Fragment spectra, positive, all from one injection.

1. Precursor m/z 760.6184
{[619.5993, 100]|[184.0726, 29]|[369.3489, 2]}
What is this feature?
Composition C43H87NO7P+; not identified further. Elutes at 497 s.
Peak assignments: 184.0726 = C5H15NO4P+; 619.5993 = C41H79O3+

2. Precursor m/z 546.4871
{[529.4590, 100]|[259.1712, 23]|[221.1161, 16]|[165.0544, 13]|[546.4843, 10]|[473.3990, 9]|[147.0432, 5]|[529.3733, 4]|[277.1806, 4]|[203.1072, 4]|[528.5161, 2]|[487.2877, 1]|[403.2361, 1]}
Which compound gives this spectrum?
Composition C35H64NO3+; not identified further. Elutes at 502 s.
Peak assignments: 147.0432 = C9H7O2+; 165.0544 = C9H9O3+; 203.1072 = C13H15O2+; 221.1161 = C13H17O3+; 277.1806 = C17H25O3+; 473.3990 = C31H53O3+ loss of C4H11N; 529.4590 = C35H61O3+ loss of NH3; 546.4843 = C35H64NO3+ (precursor)

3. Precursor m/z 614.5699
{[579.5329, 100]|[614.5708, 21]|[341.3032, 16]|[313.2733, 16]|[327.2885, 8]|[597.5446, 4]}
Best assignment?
Ion formula probably C37H76NO5+. Elutes at 502 s.
Peak assignments: 313.2733 = C19H37O3+; 327.2885 = C20H39O3+; 341.3032 = C21H41O3+; 579.5329 = C37H71O4+ loss of H2O + NH3; 614.5708 = C37H76NO5+ (precursor)

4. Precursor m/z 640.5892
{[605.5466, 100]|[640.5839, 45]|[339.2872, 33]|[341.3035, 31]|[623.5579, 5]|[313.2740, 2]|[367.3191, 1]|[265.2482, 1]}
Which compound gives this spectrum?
C39H78NO5+; most likely C39H74O5 as [M+NH4]+. No structure assigned. Elutes at 507 s.
Peak assignments: 339.2872 = C21H39O3+; 341.3035 = C21H41O3+; 605.5466 = C39H73O4+ loss of H2O + NH3; 623.5579 = C39H75O5+ loss of NH3; 640.5839 = C39H78NO5+ (precursor)

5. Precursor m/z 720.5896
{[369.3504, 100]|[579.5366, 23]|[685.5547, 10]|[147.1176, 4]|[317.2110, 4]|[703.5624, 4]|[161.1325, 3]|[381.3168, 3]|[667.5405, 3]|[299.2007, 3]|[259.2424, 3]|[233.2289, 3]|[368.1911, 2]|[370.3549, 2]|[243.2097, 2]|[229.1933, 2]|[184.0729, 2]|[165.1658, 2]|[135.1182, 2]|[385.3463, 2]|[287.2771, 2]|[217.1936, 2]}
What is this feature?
Composition C47H78NO4+; not identified further. Likely class: Steroids and steroid derivatives. Elutes at 508 s.
Peak assignments: 369.3504 = C27H45+; 685.5547 = C47H73O3+ loss of H2O + NH3

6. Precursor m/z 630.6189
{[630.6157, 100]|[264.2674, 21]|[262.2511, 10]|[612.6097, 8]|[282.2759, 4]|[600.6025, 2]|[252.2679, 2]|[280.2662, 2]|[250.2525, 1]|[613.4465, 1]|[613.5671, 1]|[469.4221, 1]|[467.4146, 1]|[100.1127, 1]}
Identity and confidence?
Precursor ion composition C42H80NO2+; no structure assigned. Elutes at 509 s.
Peak assignments: 100.1127 = C6H14N+; 250.2525 = C17H32N+; 252.2679 = C17H34N+; 262.2511 = C18H32N+; 264.2674 = C18H34N+; 612.6097 = C42H78NO+ loss of H2O; 630.6157 = C42H80NO2+ (precursor)

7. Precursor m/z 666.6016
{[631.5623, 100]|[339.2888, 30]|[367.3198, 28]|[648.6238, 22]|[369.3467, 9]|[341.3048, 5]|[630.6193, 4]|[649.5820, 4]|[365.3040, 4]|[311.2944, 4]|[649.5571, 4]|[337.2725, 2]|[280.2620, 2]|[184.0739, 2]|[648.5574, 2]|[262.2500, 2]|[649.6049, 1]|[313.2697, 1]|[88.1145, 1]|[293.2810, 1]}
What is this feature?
Head-group and chain ions give diacylglycerol: DG 18:1_20:1, C41H76O5, [M+NH4]+. Chain lengths come from the fragments; sn-positions and double-bond positions are open. Elutes at 509 s.
Peak assignments: 339.2888 = C21H39O3+; 341.3048 = C21H41O3+; 367.3198 = C23H43O3+; 631.5623 = C41H75O4+ loss of H2O + NH3

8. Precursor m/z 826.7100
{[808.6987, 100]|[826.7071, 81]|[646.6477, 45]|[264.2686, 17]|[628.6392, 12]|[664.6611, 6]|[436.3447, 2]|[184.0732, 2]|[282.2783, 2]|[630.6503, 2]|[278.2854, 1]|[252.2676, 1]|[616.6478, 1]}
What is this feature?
C49H96NO8+; most likely C49H95NO8 as [M+H]+. No structure assigned. Elutes at 510 s.
Peak assignments: 264.2686 = C18H34N+; 628.6392 = C43H82NO+; 646.6477 = C43H84NO2+; 664.6611 = C43H86NO3+; 808.6987 = C49H94NO7+ loss of H2O; 826.7071 = C49H96NO8+ (precursor)

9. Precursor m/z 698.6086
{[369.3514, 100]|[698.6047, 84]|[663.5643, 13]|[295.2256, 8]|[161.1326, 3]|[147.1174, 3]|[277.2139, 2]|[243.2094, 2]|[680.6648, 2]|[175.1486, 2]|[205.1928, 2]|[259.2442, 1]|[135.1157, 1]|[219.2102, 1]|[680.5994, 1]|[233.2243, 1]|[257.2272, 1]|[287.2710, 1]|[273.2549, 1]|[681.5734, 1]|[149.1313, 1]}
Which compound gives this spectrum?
C45H80NO4+; most likely C45H76O4 as [M+NH4]+. No structure assigned. Likely class: Steroids and steroid derivatives. Elutes at 512 s.
Peak assignments: 295.2256 = C18H31O3+; 369.3514 = C27H45+; 698.6047 = C45H80NO4+ (precursor)

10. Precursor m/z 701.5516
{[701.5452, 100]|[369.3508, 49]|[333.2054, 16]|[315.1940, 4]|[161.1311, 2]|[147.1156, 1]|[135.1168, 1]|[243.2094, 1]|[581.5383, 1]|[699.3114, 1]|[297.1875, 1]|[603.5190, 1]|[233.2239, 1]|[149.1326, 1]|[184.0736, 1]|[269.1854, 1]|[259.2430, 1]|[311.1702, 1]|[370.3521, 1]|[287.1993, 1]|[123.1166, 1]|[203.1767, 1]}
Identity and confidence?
Composition C47H73O4+; not identified further. Likely class: Steroids and steroid derivatives. Elutes at 515 s.
Peak assignments: 315.1940 = C20H27O3+; 333.2054 = C20H29O4+; 369.3508 = C27H45+; 701.5452 = C47H73O4+ (precursor)

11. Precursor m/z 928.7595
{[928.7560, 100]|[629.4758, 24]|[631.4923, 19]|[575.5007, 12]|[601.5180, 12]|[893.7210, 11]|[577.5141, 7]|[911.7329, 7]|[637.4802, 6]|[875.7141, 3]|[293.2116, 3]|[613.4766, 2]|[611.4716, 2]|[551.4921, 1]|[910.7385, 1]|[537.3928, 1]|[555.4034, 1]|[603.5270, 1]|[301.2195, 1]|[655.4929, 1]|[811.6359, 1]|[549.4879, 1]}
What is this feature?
C57H102NO8+; most likely C57H98O8 as [M+NH4]+. No structure assigned. Likely class: Glycerolipids. Elutes at 522 s.
Peak assignments: 293.2116 = C18H29O3+; 555.4034 = C35H55O5+; 575.5007 = C37H67O4+; 601.5180 = C39H69O4+; 629.4758 = C39H65O6+; 631.4923 = C39H67O6+; 655.4929 = C41H67O6+; 875.7141 = C57H95O6+ loss of 2 H2O + NH3; 893.7210 = C57H97O7+ loss of H2O + NH3; 911.7329 = C57H99O8+ loss of NH3; 928.7560 = C57H102NO8+ (precursor)

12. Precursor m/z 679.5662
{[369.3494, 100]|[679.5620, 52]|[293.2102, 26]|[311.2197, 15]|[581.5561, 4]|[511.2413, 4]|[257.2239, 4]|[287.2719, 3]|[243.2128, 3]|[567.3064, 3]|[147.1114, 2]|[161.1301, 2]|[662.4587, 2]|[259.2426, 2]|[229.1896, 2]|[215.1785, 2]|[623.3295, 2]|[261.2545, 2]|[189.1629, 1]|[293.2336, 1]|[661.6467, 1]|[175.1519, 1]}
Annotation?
Composition C45H75O4+; not identified further. Elutes at 527 s.
Peak assignments: 293.2102 = C18H29O3+; 311.2197 = C18H31O4+; 369.3494 = C27H45+; 679.5620 = C45H75O4+ (precursor)

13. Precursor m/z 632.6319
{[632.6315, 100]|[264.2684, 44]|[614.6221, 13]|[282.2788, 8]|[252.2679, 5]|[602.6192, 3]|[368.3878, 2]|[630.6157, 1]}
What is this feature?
Composition C42H82NO2+; not identified further. Likely class: Sphingolipids. Elutes at 533 s.
Peak assignments: 252.2679 = C17H34N+; 264.2684 = C18H34N+; 282.2788 = C18H36NO+; 368.3878 = C24H50NO+; 602.6192 = C41H80NO+ loss of CH2O; 614.6221 = C42H80NO+ loss of H2O; 632.6315 = C42H82NO2+ (precursor)

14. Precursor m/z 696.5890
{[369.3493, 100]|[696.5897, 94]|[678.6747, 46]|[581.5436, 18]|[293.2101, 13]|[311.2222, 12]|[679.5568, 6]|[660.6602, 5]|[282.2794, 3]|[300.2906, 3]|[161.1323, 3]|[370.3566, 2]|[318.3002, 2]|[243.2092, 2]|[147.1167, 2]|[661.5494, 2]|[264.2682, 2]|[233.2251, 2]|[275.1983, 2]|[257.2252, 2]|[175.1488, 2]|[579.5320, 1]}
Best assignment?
C45H78NO4+; most likely C45H74O4 as [M+NH4]+. No structure assigned. Likely class: Steroids and steroid derivatives. Elutes at 543 s.
Peak assignments: 293.2101 = C18H29O3+; 311.2222 = C18H31O4+; 369.3493 = C27H45+; 696.5897 = C45H78NO4+ (precursor)

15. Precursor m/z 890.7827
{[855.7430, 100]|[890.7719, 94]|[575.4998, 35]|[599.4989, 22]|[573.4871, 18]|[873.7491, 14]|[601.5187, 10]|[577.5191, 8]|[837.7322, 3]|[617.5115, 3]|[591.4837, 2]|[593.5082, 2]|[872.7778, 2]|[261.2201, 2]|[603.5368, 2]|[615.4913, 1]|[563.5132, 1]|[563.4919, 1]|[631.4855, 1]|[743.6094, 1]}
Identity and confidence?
C55H104NO7+; most likely C55H100O7 as [M+NH4]+. No structure assigned. Likely class: Glycerolipids. Elutes at 549 s.
Peak assignments: 573.4871 = C37H65O4+; 575.4998 = C37H67O4+; 577.5191 = C37H69O4+; 601.5187 = C39H69O4+; 855.7430 = C55H99O6+ loss of H2O + NH3; 873.7491 = C55H101O7+ loss of NH3; 890.7719 = C55H104NO7+ (precursor)

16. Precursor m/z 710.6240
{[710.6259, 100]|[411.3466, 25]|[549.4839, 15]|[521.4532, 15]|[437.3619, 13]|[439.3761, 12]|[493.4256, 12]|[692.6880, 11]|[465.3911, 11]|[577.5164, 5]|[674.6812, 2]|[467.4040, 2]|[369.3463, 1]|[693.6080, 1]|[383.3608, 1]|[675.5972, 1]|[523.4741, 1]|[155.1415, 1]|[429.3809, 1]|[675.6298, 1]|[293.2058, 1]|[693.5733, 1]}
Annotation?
[M+NH4]+ of TG 40:1, C43H80O6 (rule-based lipid annotation). Elutes at 550 s.
Peak assignments: 411.3466 = C25H47O4+; 437.3619 = C27H49O4+; 439.3761 = C27H51O4+; 465.3911 = C29H53O4+; 493.4256 = C31H57O4+; 521.4532 = C33H61O4+; 549.4839 = C35H65O4+; 577.5164 = C37H69O4+; 710.6259 = C43H84NO6+ (precursor)

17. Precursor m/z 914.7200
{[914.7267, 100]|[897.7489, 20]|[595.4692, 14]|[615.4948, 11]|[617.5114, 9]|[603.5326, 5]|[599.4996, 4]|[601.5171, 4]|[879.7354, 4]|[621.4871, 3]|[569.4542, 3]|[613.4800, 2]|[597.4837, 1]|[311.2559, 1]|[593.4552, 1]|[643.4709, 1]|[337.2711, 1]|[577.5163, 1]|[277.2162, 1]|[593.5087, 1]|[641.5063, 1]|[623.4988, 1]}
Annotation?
[M+NH4]+ of TG 56:11, C59H92O6 (rule-based lipid annotation). Elutes at 567 s.
Peak assignments: 277.2162 = C18H29O2+; 311.2559 = C19H35O3+; 569.4542 = C37H61O4+; 577.5163 = C37H69O4+; 593.4552 = C39H61O4+; 593.5087 = C44H65+; 595.4692 = C39H63O4+; 597.4837 = C39H65O4+; 599.4996 = C39H67O4+; 601.5171 = C39H69O4+; 603.5326 = C39H71O4+; 613.4800 = C39H65O5+; 615.4948 = C39H67O5+; 617.5114 = C39H69O5+; 621.4871 = C41H65O4+; 643.4709 = C43H63O4+; 914.7267 = C59H96NO6+ (precursor)

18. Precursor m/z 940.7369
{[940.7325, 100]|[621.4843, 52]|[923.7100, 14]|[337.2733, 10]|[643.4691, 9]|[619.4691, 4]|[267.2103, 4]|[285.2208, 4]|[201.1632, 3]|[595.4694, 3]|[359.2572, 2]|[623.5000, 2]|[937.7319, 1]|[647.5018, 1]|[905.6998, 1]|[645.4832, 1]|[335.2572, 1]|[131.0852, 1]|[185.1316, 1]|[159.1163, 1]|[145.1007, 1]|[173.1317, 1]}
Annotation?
Lipid: TG 58:12 (C61H94O6, [M+NH4]+). Elutes at 572 s.
Peak assignments: 201.1632 = C15H21+; 267.2103 = C20H27+; 285.2208 = C20H29O+; 337.2733 = C21H37O3+; 359.2572 = C23H35O3+; 595.4694 = C39H63O4+; 619.4691 = C41H63O4+; 621.4843 = C41H65O4+; 643.4691 = C43H63O4+; 923.7100 = C61H95O6+ loss of NH3; 940.7325 = C61H98NO6+ (precursor)

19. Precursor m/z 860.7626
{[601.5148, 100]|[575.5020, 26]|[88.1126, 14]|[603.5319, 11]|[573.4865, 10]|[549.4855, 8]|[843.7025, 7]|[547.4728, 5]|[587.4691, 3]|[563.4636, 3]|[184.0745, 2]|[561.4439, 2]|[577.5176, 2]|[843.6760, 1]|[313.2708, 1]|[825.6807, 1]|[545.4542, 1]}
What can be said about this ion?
Composition C54H102NO6+; not identified further. Likely class: Glycerolipids. Elutes at 576 s.
Peak assignments: 547.4728 = C35H63O4+; 549.4855 = C35H65O4+; 573.4865 = C37H65O4+; 575.5020 = C37H67O4+; 601.5148 = C39H69O4+; 603.5319 = C39H71O4+

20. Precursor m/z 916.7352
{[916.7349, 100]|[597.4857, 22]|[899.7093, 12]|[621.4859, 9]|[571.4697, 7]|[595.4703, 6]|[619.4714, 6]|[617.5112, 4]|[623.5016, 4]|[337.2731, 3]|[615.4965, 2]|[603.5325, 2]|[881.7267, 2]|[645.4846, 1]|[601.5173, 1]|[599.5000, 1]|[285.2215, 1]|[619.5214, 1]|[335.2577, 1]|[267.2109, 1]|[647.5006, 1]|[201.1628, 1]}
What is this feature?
Level 3: TG 56:10 | C59H94O6 | [M+NH4]+. Sum composition; the individual chains are not resolved. Elutes at 577 s.
Peak assignments: 267.2109 = C20H27+; 285.2215 = C20H29O+; 335.2577 = C21H35O3+; 337.2731 = C21H37O3+; 571.4697 = C37H63O4+; 595.4703 = C39H63O4+; 597.4857 = C39H65O4+; 599.5000 = C39H67O4+; 601.5173 = C39H69O4+; 603.5325 = C39H71O4+; 615.4965 = C39H67O5+; 617.5112 = C39H69O5+; 619.4714 = C41H63O4+; 621.4859 = C41H65O4+; 623.5016 = C41H67O4+; 645.4846 = C43H65O4+; 899.7093 = C59H95O6+ loss of NH3; 916.7349 = C59H98NO6+ (precursor)

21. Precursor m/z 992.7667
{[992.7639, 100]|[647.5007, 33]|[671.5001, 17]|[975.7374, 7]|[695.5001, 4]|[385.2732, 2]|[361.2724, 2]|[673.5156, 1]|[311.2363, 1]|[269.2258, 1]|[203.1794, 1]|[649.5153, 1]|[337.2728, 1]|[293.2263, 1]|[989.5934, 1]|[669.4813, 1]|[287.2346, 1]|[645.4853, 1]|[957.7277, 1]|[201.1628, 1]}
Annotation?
triacylglycerol; TG 62:14; C65H98O6; [M+NH4]+. Elutes at 588 s.
Peak assignments: 311.2363 = C22H31O+; 361.2724 = C23H37O3+; 385.2732 = C25H37O3+; 647.5007 = C43H67O4+; 671.5001 = C45H67O4+; 673.5156 = C45H69O4+; 695.5001 = C47H67O4+; 975.7374 = C65H99O6+ loss of NH3; 992.7639 = C65H102NO6+ (precursor)

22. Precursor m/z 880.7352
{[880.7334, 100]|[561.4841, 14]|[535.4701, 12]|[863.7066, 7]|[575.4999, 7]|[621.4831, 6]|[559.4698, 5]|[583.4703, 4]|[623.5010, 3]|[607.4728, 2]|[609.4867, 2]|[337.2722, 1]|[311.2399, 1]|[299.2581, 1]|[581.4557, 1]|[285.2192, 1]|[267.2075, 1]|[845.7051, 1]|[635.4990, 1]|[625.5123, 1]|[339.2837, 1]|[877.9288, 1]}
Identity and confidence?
Level 3: TG 53:7 | C56H94O6 | [M+NH4]+. Elutes at 592 s.
Peak assignments: 299.2581 = C18H35O3+; 337.2722 = C21H37O3+; 535.4701 = C34H63O4+; 559.4698 = C36H63O4+; 561.4841 = C36H65O4+; 575.4999 = C37H67O4+; 581.4557 = C38H61O4+; 583.4703 = C38H63O4+; 607.4728 = C40H63O4+; 609.4867 = C40H65O4+; 623.5010 = C41H67O4+; 635.4990 = C42H67O4+; 845.7051 = C56H93O5+ loss of H2O + NH3; 863.7066 = C56H95O6+ loss of NH3; 880.7334 = C56H98NO6+ (precursor)

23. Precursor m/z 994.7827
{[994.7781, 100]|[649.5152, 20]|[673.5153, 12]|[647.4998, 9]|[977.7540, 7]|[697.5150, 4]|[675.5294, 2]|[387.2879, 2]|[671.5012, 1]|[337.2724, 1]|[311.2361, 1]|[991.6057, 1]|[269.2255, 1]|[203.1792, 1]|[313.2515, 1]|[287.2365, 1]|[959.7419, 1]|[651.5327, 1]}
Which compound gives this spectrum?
Lipid: TG 62:13 (C65H100O6, [M+NH4]+). Elutes at 593 s.
Peak assignments: 337.2724 = C21H37O3+; 387.2879 = C25H39O3+; 647.4998 = C43H67O4+; 649.5152 = C43H69O4+; 671.5012 = C45H67O4+; 673.5153 = C45H69O4+; 697.5150 = C47H69O4+; 977.7540 = C65H101O6+ loss of NH3; 994.7781 = C65H104NO6+ (precursor)

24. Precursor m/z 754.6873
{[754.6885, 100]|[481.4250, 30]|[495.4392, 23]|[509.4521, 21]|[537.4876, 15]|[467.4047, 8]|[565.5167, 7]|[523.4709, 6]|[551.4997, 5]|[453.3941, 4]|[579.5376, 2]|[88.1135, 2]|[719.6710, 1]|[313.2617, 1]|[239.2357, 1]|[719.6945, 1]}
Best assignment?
triacylglycerol; TG 43:0; C46H88O6; [M+NH4]+. Elutes at 594 s.
Peak assignments: 453.3941 = C28H53O4+; 481.4250 = C30H57O4+; 495.4392 = C31H59O4+; 523.4709 = C33H63O4+; 537.4876 = C34H65O4+; 551.4997 = C35H67O4+; 565.5167 = C36H69O4+; 579.5376 = C37H71O4+; 754.6885 = C46H92NO6+ (precursor)

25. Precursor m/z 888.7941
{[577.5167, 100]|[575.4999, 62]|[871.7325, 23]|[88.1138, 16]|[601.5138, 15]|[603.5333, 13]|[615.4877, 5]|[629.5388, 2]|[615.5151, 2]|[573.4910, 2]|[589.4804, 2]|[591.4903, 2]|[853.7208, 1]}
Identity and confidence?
Composition C56H106NO6+; not identified further. Elutes at 594 s.
Peak assignments: 575.4999 = C37H67O4+; 577.5167 = C37H69O4+; 603.5333 = C39H71O4+

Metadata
Species: Rattus norvegicus
Study design: Plasma metabolomics of rats selected for high or low response to training (HRT, LRT) or high or low intrinsic running capacity (HCR, LCR). Aged rats were trained or left untrained, and young, mature and old animals were compared.
Run details: method: RP LC-QTOF; material: plasma
Project: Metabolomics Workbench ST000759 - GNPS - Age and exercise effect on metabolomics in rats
